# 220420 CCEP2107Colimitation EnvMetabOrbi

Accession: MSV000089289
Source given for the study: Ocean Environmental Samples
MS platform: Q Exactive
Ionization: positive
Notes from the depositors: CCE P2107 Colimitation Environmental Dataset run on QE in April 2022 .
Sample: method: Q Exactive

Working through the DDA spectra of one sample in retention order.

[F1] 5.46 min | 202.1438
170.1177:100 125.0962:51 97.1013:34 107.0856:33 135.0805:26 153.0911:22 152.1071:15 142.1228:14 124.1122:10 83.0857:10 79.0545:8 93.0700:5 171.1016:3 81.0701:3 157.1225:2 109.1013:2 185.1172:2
Ion formula C10H20NO3+; adduct and structure open. Class: Fatty Acyls. Confidence 1.00.
Assigned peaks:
  170.1177 C9H16NO2+ loss of CH4O
  153.0911 C9H13O2+ loss of CH7NO
  152.1071 C9H14NO+ loss of CH6O2
  142.1228 C8H16NO+ loss of C2H4O2
  135.0805 C9H11O+ loss of CH9NO2
  125.0962 C8H13O+ loss of C2H7NO2
  124.1122 C8H14N+ loss of C2H6O3
  107.0856 C8H11+ loss of C2H9NO3
  97.1013 C7H13+
  93.0700 C7H9+
  83.0857 C6H11+
  79.0545 C6H7+

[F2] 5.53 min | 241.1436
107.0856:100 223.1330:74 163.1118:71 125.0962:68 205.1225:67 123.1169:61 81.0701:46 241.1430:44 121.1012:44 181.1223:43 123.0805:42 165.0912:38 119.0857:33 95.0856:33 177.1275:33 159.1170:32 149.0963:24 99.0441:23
The ion is best explained as C13H21O4+.
Assigned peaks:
  241.1430 precursor
  223.1330 C13H19O3+ loss of H2O
  205.1225 C13H17O2+ loss of 2 H2O
  181.1223 C11H17O2+ loss of C2H4O2
  177.1275 C12H17O+ loss of CH2O2 + H2O
  165.0912 C10H13O2+ loss of C3H8O2
  163.1118 C11H15O+ loss of C2H6O3
  159.1170 C12H15+ loss of CH6O4
  149.0963 C10H13O+ loss of C3H8O3
  125.0962 C8H13O+
  123.1169 C9H15+
  123.0805 C8H11O+
  119.0857 C9H11+
  107.0856 C8H11+
  99.0441 C5H7O2+
  95.0856 C7H11+
  81.0701 C6H9+

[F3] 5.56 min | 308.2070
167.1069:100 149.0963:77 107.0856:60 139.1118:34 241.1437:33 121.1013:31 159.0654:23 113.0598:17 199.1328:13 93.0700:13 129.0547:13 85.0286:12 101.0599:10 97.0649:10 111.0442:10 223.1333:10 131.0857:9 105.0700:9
C14H30NO6+; most likely C14H26O6 as [M+NH4]+. No structure assigned. Confidence 0.97.
Assigned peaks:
  241.1437 C13H21O4+ loss of CH9NO2
  223.1333 C13H19O3+ loss of CH11NO3
  199.1328 C11H19O3+
  167.1069 C10H15O2+
  159.0654 C7H11O4+
  149.0963 C10H13O+
  139.1118 C9H15O+
  131.0857 C10H11+
  129.0547 C6H9O3+
  113.0598 C6H9O2+
  111.0442 C6H7O2+
  107.0856 C8H11+
  105.0700 C8H9+
  101.0599 C5H9O2+
  97.0649 C6H9O+
  93.0700 C7H9+
  85.0286 C4H5O2+

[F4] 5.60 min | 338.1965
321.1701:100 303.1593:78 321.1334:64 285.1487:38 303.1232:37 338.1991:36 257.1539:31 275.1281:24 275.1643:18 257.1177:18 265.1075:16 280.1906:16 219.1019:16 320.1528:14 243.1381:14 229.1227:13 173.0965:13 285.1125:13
C18H28NO5+; most likely C18H24O5 as [M+NH4]+. No structure assigned. Confidence 0.94.
Assigned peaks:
  338.1991 precursor
  321.1701 C18H25O5+ loss of NH3
  303.1593 C18H23O4+ loss of H2O + NH3
  285.1487 C18H21O3+ loss of 2 H2O + NH3
  280.1906 C16H26NO3+ loss of C2H2O2
  275.1643 C17H23O3+ loss of CH5NO2
  275.1281 C16H19O4+ loss of C2H9NO
  265.1075 C14H17O5+ loss of C4H11N
  257.1539 C17H21O2+ loss of CH7NO3
  257.1177 C16H17O3+ loss of C2H11NO2
  243.1381 C16H19O2+ loss of C2H9NO3
  229.1227 C15H17O2+
  219.1019 C13H15O3+
  173.0965 C12H13O+

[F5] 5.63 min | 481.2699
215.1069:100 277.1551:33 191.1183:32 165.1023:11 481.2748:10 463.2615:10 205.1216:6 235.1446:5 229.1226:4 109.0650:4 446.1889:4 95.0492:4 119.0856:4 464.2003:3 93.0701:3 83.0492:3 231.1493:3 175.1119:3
Unknown.

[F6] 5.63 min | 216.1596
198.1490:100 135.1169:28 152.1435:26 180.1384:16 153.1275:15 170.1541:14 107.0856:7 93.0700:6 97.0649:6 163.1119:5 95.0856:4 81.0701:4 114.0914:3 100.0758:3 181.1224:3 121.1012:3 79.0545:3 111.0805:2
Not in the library, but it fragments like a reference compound (CCCC(C)CC(CN)CC(=O)O) offset by +27.9949 = +CO. Ion C11H22NO3+, neutral C11H21NO3. Treat the relationship as a lead only.
Assigned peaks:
  198.1490 C11H20NO2+ loss of H2O
  181.1224 C11H17O2+ loss of H2O + NH3
  180.1384 C11H18NO+ loss of 2 H2O
  170.1541 C10H20NO+ loss of CH2O2
  163.1119 C11H15O+ loss of 2 H2O + NH3
  153.1275 C10H17O+ loss of CH5NO2
  152.1435 C10H18N+ loss of CH2O2 + H2O
  135.1169 C10H15+ loss of CH7NO3
  111.0805 C7H11O+
  107.0856 C8H11+
  100.0758 C5H10NO+
  97.0649 C6H9O+
  95.0856 C7H11+
  93.0700 C7H9+
  81.0701 C6H9+
  79.0545 C6H7+

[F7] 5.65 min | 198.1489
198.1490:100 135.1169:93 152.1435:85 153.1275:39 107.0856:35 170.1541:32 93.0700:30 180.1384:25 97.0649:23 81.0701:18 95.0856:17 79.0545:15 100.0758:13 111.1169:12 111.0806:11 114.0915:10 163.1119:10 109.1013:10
Ion formula C11H20NO2+; adduct and structure open. Confidence 1.00.
Assigned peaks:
  198.1490 precursor
  180.1384 C11H18NO+ loss of H2O
  170.1541 C10H20NO+ loss of CO
  163.1119 C11H15O+ loss of H2O + NH3
  153.1275 C10H17O+ loss of CH3NO
  152.1435 C10H18N+ loss of CH2O2
  135.1169 C10H15+ loss of CH5NO2
  114.0915 C6H12NO+ loss of C5H8O
  111.1169 C8H15+ loss of C3H5NO2
  111.0806 C7H11O+ loss of C4H9NO
  109.1013 C8H13+ loss of C3H7NO2
  107.0856 C8H11+ loss of C3H9NO2
  100.0758 C5H10NO+ loss of C6H10O
  97.0649 C6H9O+
  95.0856 C7H11+
  93.0700 C7H9+
  81.0701 C6H9+
  79.0545 C6H7+

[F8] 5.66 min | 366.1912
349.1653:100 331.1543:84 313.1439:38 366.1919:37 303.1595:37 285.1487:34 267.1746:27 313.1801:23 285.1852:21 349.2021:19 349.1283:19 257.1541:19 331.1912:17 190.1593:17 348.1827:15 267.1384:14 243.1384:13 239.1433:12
Ion formula C19H28NO6+; adduct and structure open. Confidence 1.00.
Assigned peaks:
  366.1919 precursor
  349.1653 C19H25O6+ loss of NH3
  331.1543 C19H23O5+ loss of H2O + NH3
  313.1439 C19H21O4+ loss of 2 H2O + NH3
  303.1595 C18H23O4+ loss of CH5NO2
  285.1487 C18H21O3+ loss of CH7NO3
  267.1384 C18H19O2+ loss of CH9NO4
  257.1541 C17H21O2+
  243.1384 C16H19O2+
  239.1433 C17H19O+
  190.1593 C13H20N+

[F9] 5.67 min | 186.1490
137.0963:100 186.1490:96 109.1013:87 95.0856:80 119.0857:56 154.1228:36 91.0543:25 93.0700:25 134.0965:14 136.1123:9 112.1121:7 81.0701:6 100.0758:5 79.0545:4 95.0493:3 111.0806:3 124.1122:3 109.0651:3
Ion formula C10H20NO2+; adduct and structure open. Confidence 1.00.
Assigned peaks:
  186.1490 precursor
  154.1228 C9H16NO+ loss of CH4O
  137.0963 C9H13O+ loss of CH7NO
  136.1123 C9H14N+ loss of CH6O2
  134.0965 C9H12N+ loss of CH8O2
  119.0857 C9H11+ loss of CH9NO2
  112.1121 C7H14N+ loss of C3H6O2
  109.1013 C8H13+ loss of C2H7NO2
  100.0758 C5H10NO+ loss of C5H10O
  95.0856 C7H11+ loss of C3H9NO2
  93.0700 C7H9+ loss of C3H11NO2
  91.0543 C7H7+ loss of C3H13NO2
  81.0701 C6H9+
  79.0545 C6H7+

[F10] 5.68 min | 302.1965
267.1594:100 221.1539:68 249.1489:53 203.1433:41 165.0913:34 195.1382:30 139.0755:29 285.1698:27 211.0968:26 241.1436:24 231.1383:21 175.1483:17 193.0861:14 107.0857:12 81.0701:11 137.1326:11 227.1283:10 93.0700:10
C15H28NO5+; most likely C15H24O5 as [M+NH4]+. No structure assigned. Confidence 0.99.
Assigned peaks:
  285.1698 C15H25O5+ loss of NH3
  267.1594 C15H23O4+ loss of H2O + NH3
  249.1489 C15H21O3+ loss of 2 H2O + NH3
  241.1436 C13H21O4+ loss of C2H7NO
  231.1383 C15H19O2+ loss of H9NO3
  227.1283 C12H19O4+ loss of C3H9NO
  221.1539 C14H21O2+ loss of CH7NO3
  203.1433 C14H19O+ loss of CH9NO4
  195.1382 C12H19O2+
  175.1483 C13H19+
  165.0913 C10H13O2+
  139.0755 C8H11O2+
  137.1326 C10H17+
  107.0857 C8H11+
  93.0700 C7H9+
  81.0701 C6H9+

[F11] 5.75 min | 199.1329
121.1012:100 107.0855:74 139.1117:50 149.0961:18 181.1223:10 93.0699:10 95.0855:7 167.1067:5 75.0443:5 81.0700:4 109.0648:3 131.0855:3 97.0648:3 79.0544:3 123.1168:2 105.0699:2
C11H19O3+; most likely C11H18O3 as [M+H]+. No structure assigned. Confidence 0.85.
Assigned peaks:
  181.1223 C11H17O2+ loss of H2O
  167.1067 C10H15O2+ loss of CH4O
  149.0961 C10H13O+ loss of CH6O2
  139.1117 C9H15O+ loss of C2H4O2
  107.0855 C8H11+ loss of C3H8O3
  95.0855 C7H11+
  93.0699 C7H9+
  75.0443 C3H7O2+

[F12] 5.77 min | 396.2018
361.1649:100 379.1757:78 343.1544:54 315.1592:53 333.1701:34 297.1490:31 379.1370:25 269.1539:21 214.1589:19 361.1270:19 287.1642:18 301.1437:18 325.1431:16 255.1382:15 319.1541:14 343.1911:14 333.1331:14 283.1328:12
Not annotated.
